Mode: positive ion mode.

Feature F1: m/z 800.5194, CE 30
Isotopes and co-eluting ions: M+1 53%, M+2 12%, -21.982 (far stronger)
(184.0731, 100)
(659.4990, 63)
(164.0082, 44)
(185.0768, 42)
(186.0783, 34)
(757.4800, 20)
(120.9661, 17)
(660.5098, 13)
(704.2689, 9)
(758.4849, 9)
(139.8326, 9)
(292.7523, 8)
Ion formula C44H76NNaO8P+; adduct and structure open. Observed at 706 s.
Peak formulas, by exact mass: 659.4990 C42H68NaO4+ (loss of C2H8NO4P); 164.0082 C2H8NNaO4P+

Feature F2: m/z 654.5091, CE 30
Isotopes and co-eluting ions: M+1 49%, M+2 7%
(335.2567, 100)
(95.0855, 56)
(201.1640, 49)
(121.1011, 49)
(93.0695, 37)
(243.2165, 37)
Ion C41H68NO5+, likely [M+NH4]+ of C41H64O5; structure open. Observed at 656 s.
Peak formulas, by exact mass: 335.2567 C21H35O3+; 201.1640 C15H21+; 121.1011 C9H13+; 95.0855 C7H11+; 93.0695 C7H9+

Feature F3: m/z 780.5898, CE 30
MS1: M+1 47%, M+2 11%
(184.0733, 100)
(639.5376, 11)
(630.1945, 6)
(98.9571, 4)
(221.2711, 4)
Ion formula C45H83NO7P+; adduct and structure open. Observed at 733 s.
Peak formulas, by exact mass: 184.0733 C5H15NO4P+

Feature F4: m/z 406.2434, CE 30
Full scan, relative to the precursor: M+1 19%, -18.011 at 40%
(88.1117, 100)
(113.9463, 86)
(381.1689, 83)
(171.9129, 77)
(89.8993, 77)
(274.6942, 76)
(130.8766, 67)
Unassigned. Observed at 648 s.

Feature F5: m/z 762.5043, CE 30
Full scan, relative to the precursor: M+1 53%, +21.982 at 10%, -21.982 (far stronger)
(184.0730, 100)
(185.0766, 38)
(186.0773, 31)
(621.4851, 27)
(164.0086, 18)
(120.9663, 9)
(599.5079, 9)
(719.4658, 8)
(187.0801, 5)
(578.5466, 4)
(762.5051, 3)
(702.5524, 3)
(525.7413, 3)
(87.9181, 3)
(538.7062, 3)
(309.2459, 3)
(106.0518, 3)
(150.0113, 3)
Ion formula C41H74NNaO8P+; adduct and structure open. Likely class: Glycerophospholipids. This ion alone may not settle the call. Observed at 649 s.
Peak formulas, by exact mass: 762.5051 C41H74NNaO8P+ precursor; 164.0086 C2H8NNaO4P+

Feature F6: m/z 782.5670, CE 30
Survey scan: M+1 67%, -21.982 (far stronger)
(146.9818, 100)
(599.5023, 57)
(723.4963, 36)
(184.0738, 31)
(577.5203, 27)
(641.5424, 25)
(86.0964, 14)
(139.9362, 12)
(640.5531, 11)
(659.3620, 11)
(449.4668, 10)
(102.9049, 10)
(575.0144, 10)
Ion formula C42H82NNaO8P+; adduct and structure open. Observed at 760 s.
Peak formulas, by exact mass: 599.5023 C39H67O4+ (loss of C3H15NNaO4P); 577.5203 C40H67NO+•; 146.9818 C2H5NaO4P+; 86.0964 C5H12N+

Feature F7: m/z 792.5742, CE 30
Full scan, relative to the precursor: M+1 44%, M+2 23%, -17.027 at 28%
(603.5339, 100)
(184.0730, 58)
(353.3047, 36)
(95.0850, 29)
Ion formula C42H83NO10P+; adduct and structure open. Likely class: Glycerophospholipids. Observed at 701 s.
Peak formulas, by exact mass: 603.5339 C39H71O4+ (loss of C3H12NO6P); 353.3047 C22H41O3+; 184.0730 C5H15NO4P+; 95.0850 C7H11+

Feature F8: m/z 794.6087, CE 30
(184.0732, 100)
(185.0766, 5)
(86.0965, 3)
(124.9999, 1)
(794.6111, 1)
Ion C46H85NO7P+, likely [M+H]+ of C46H84NO7P; structure open. Likely class: Glycerophospholipids. Observed at 804 s.
Peak formulas, by exact mass: 794.6111 C46H85NO7P+ precursor; 184.0732 C5H15NO4P+

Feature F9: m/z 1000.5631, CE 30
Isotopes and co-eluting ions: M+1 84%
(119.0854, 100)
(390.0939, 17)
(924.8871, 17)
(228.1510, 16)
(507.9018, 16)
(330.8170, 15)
Unassigned. Observed at 764 s.

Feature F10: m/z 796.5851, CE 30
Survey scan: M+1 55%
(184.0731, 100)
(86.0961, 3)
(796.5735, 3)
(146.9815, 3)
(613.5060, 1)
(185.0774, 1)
Ion C45H83NO8P+, likely [M+H]+ of C45H82NO8P; structure open. Observed at 735 s.
Peak formulas, by exact mass: 184.0731 C5H15NO4P+

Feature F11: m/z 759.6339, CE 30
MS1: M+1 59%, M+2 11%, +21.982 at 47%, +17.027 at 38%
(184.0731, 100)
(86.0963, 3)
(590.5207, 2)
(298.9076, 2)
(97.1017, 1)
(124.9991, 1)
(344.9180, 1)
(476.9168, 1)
Lipid SM 38:1;O2 (C43H87N2O6P, [M+H]+); chains and positions are not fixed. Observed at 757 s.
Peak formulas, by exact mass: 184.0731 C5H15NO4P+

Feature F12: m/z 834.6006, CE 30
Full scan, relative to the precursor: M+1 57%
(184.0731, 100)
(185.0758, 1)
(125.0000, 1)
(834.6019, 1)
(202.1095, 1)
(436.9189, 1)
phosphatidylcholine; PC 40:6; C48H84NO8P; [M+H]+. Observed at 737 s.
Peak formulas, by exact mass: 834.6019 C48H85NO8P+ precursor; 184.0731 C5H15NO4P+

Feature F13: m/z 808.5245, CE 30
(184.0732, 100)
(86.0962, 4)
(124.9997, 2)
Ion formula C43H80KNO8P+; adduct and structure open. This ion alone may not settle the call. Observed at 636 s.

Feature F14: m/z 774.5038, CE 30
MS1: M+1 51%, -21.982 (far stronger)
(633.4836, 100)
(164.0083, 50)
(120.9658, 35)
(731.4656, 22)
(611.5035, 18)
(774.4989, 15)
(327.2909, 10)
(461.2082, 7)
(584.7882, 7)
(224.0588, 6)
Ion C42H74NNaO8P+, likely [M+Na]+ of C42H74NO8P; structure open. Likely class: Glycerophospholipids. Observed at 676 s.
Peak formulas, by exact mass: 774.4989 C42H74NNaO8P+ precursor; 633.4836 C40H66NaO4+ (loss of C2H8NO4P); 611.5035 C40H67O4+ (loss of C2H7NNaO4P); 164.0083 C2H8NNaO4P+

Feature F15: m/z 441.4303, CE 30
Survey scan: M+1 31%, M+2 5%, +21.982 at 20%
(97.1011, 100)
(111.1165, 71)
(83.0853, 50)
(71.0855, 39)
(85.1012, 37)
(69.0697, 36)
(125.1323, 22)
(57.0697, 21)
Ion formula C28H57O3+; adduct and structure open. Observed at 631 s.
Peak formulas, by exact mass: 125.1323 C9H17+; 111.1165 C8H15+; 97.1011 C7H13+; 85.1012 C6H13+; 83.0853 C6H11+; 71.0855 C5H11+; 69.0697 C5H9+; 57.0697 C4H9+

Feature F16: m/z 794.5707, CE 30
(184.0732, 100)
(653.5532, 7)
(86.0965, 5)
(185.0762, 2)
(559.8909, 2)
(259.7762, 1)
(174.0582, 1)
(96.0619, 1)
Ion formula C45H81NO8P+; adduct and structure open. Observed at 816 s.
Peak formulas, by exact mass: 184.0732 C5H15NO4P+; 86.0965 C5H12N+

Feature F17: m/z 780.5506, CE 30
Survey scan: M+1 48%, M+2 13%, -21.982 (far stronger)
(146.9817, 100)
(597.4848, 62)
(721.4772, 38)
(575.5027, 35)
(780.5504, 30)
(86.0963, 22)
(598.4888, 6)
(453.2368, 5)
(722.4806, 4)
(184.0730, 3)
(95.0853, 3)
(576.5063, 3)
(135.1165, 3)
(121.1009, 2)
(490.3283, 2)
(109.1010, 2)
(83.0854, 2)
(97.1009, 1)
Ion formula C42H80NNaO8P+; adduct and structure open. Observed at 696 s.
Peak formulas, by exact mass: 780.5504 C42H80NNaO8P+ precursor; 721.4772 C39H71NaO8P+ (loss of C3H9N); 575.5027 C37H67O4+; 453.2368 C22H39NaO6P+; 146.9817 C2H5NaO4P+; 86.0963 C5H12N+

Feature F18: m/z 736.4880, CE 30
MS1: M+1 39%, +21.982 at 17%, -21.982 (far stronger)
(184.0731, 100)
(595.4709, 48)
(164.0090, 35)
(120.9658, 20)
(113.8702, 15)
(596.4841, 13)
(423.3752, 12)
Ion formula C39H72NNaO8P+; adduct and structure open. Likely class: Glycerophospholipids. Observed at 646 s.
Peak formulas, by exact mass: 595.4709 C35H66NO4P+•; 164.0090 C2H8NNaO4P+

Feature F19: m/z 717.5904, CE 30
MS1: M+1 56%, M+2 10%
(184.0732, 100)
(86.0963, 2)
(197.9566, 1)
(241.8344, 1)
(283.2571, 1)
Lipid: SM 35:1;O2 (C40H81N2O6P, [M+H]+). Observed at 680 s.
Peak formulas, by exact mass: 184.0732 C5H15NO4P+

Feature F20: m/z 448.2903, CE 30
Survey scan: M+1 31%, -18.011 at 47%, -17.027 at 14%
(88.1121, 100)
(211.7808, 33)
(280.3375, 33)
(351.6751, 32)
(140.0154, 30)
Unknown. Observed at 685 s.

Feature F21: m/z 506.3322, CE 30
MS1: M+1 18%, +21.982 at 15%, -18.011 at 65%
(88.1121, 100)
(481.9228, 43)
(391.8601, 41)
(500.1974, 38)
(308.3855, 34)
No confident match or formula. Observed at 796 s.

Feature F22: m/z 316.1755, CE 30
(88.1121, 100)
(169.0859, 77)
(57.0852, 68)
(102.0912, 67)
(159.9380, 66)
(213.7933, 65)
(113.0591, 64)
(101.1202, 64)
Ion formula C15H26NO6+; adduct and structure open. This ion alone may not settle the call. Observed at 733 s.
Peak formulas, by exact mass: 169.0859 C9H13O3+ (loss of C6H13NO3); 113.0591 C6H9O2+; 102.0912 C5H12NO+; 88.1121 C5H14N+

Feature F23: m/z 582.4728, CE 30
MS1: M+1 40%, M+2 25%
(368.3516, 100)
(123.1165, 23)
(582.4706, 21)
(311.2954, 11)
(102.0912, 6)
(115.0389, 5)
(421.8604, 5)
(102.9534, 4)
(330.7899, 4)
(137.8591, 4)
Ion formula C34H64NO6+; adduct and structure open. Observed at 718 s.
Peak formulas, by exact mass: 582.4706 C34H64NO6+ precursor; 368.3516 C23H46NO2+; 123.1165 C9H15+; 115.0389 C5H7O3+; 102.0912 C5H12NO+

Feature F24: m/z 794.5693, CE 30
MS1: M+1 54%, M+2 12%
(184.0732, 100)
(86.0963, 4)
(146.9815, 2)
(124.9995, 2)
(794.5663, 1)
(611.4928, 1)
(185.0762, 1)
Ion formula C45H81NO8P+; adduct and structure open. Observed at 639 s.
Peak formulas, by exact mass: 794.5663 C45H81NO8P+ precursor; 184.0732 C5H15NO4P+

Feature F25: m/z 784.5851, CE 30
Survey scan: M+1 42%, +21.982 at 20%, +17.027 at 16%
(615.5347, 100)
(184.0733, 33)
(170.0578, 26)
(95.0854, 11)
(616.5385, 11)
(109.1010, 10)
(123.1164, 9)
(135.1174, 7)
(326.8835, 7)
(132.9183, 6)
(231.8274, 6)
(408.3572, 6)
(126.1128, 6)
Ion C44H83NO8P+, likely [M+H]+ of C44H82NO8P; structure open. Likely class: Glycerophospholipids. Observed at 813 s.
Structure candidates for C44H82NO8P [M+H]+, most likely first: CCCCCC=CCC=CCCCCCCCC(=O)OCC(COP(=O)(O)OCCN(C)C)OC(=O)CCCCCCCCC=CCCCCCCCC (in silico): 0.10; something else: 0.90
Peak formulas, by exact mass: 615.5347 C40H71O4+ (loss of C4H12NO4P); 184.0733 C5H15NO4P+; 170.0578 C4H13NO4P+; 135.1174 C10H15+; 123.1164 C9H15+; 109.1010 C8H13+; 95.0854 C7H11+

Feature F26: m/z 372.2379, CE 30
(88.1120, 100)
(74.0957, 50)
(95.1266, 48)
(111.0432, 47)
Ion formula C19H34NO6+; adduct and structure open. Observed at 746 s.
Peak formulas, by exact mass: 111.0432 C6H7O2+; 88.1120 C5H14N+; 74.0957 C4H12N+

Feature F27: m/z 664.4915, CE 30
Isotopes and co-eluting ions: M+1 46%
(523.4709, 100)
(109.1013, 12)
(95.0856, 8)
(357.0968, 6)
Ion formula C35H71NO8P+; adduct and structure open. Observed at 670 s.
Peak formulas, by exact mass: 523.4709 C33H63O4+ (loss of C2H8NO4P); 109.1013 C8H13+; 95.0856 C7H11+

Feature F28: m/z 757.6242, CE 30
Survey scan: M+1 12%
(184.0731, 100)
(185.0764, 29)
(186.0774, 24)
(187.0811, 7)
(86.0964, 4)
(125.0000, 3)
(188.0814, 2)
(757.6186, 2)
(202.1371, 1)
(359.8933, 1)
Level 3: SM 38:2;O2 | C43H85N2O6P | [M+H]+. Observed at 708 s.
Peak formulas, by exact mass: 757.6186 C43H86N2O6P+ precursor; 184.0731 C5H15NO4P+

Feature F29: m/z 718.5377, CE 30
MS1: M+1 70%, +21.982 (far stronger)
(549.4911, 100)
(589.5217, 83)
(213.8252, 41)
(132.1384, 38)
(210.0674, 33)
Ion formula C39H77NO8P+; adduct and structure open. Observed at 663 s.
Peak formulas, by exact mass: 549.4911 C38H63NO+•

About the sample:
Source: Caenorhabditis elegans
Acquired on: Thermo Orbitrap ID-X Tribrid
Sample: genotype: osm-8(dr170) mutant; material: whole worms (day 1 adults); time: day 1 adult; medium: NGM plates with OP50, 51 mM NaCl; method: positive mode lipidomics, C18; chromatography: Reversed phase; Thermo Accucore Vanquish C18+ UHPLC (100 x 2.1mm, 1.5um)
Study: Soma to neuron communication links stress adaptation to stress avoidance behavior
